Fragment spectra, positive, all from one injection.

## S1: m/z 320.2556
- Dominant (over 20%): 320.2556 [precursor]
- Intermediate (5 to 20%): 57.0706 [C4H9+]; 71.0861 [C5H11+]; 80.9484; 85.1015 [C6H13+]; 89.0602; 90.9771; 107.0704; 107.9669; 151.0966; 165.1118
- Minor (up to 5%): 50.9616; 51.0743; 59.0499 [C3H7O+]; 64.8955; 106.9509; 225.9133; 228.8954; 265.0967
ID: Ion formula C18H35NNaO2+; adduct and structure open. This ion alone may not settle the call. Eluted at 339 s.

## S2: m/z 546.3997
- Dominant (over 20%): 71.0861 [C5H11+]; 85.1017 [C6H13+]; 89.0602; 90.9771; 121.0650 [C8H9O+]; 133.0860; 165.0909 [C10H13O2+]; 247.2055 [C17H27O+]; 291.2313 [C19H31O2+]
- Intermediate (5 to 20%): 57.0707 [C4H9+]; 61.9730; 80.9483; 87.0446 [C4H7O2+]; 95.0807; 123.9632; 128.9534; 147.0805 [C10H11O+]; 149.0960 [C10H13O+]; 158.9637; 172.8673; 177.1121; 209.1165 [C12H17O3+]; 216.9224; 221.9172; 226.9511; 235.1317; 418.0722; 510.8873
ID: Ion C29H56NO8+, likely [M+NH4]+ of C29H52O8; structure open. Eluted at 347 s.
Ranked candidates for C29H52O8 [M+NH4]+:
CCCCCCCCCc1ccc(OCCOCCOCCOCCOCCOCCOCCO)cc1 49%
CCCCCCC(C)(C)c1ccc(OCCOCCOCCOCCOCCOCCOCCO)cc1 6%
CCC(C)CCC(CC)c1ccc(OCCOCCOCCOCCOCCOCCOCCO)cc1 5%
CC(C)CCCCCCc1ccc(OCCOCCOCCOCCOCCOCCOCCO)cc1 3%
other 37%

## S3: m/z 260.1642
- Dominant (over 20%): 90.9770; 116.1071 [C6H14NO+ loss of C10H8O]; 183.0801 [C13H11O+ loss of C3H11NO]; 260.1641 [precursor]
- Intermediate (5 to 20%): 56.0502 [C3H6N+]; 58.0658 [C3H8N+]; 72.0813 [C4H10N+ loss of C12H12O2]; 74.0607 [C3H8NO+ loss of C13H14O]; 98.0967 [C6H12N+ loss of C10H10O2]; 155.0853 [C12H11+ loss of C4H11NO2]; 157.0644 [C11H9O+ loss of C5H13NO]
- Minor (up to 5%): 62.9824; 73.8854; 91.9000; 95.0857 [C7H11+ loss of C9H11NO2]; 97.0652 [C6H9O+ loss of C10H13NO]; 117.1102; 139.9424; 141.0697 [C11H9+ loss of C5H13NO2]; 143.0697; 152.9908; 161.0808; 161.1326 [C12H17+ loss of C4H5NO2]; 168.0771; 184.0835; 188.9128; 202.0574; 215.1640; 218.1170 [C13H16NO2+ loss of C3H6]; 220.9325; 248.2824
ID: Ion C16H22NO2+, likely [M+H]+ of C16H21NO2; structure open. Eluted at 197 s.

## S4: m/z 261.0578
- Dominant (over 20%): 135.0027; 229.0315 [C7H10NaO7+ loss of CH4O]; 261.0577 [precursor]
- Intermediate (5 to 20%): 80.9484; 85.0289 [C4H5O2+ loss of C4H9NaO6]; 216.0322; 216.9920; 243.0476 [C8H12NaO7+ loss of H2O]
- Minor (up to 5%): 56.9597; 60.0816; 70.9466; 84.0813; 84.9111; 102.8717; 123.8789; 130.0498; 136.0756; 137.0852; 138.9225; 147.0761; 154.0864; 172.0966; 198.9820; 201.0368 [C6H10NaO6+ loss of C2H4O2]; 210.8811; 211.0215; 216.1230; 226.0665; 244.1176
ID: Ion C8H14NaO8+, likely [M+Na]+ of C8H14O8; structure open. Eluted at 19 s.

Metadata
Sample origin: Homo sapiens
Acquired on: Q Exactive
Material: blood plasma
Title: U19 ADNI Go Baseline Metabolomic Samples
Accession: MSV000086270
